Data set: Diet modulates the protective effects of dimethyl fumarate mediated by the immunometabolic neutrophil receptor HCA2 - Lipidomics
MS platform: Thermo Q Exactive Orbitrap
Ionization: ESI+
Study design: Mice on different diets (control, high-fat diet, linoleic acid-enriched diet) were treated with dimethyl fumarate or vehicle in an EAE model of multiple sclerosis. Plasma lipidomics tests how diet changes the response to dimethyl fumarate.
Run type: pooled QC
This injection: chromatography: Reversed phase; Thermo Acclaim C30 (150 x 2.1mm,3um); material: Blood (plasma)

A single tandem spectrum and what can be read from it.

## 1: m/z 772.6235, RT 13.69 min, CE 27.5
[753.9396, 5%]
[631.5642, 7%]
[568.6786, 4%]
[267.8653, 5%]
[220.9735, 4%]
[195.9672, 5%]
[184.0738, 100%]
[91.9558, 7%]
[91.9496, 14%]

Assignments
1 (772.6235): Lipid: PC O-36:2 (C44H86NO7P, [M+H]+).
Peak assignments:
- 184.0738 C5H15NO4P+
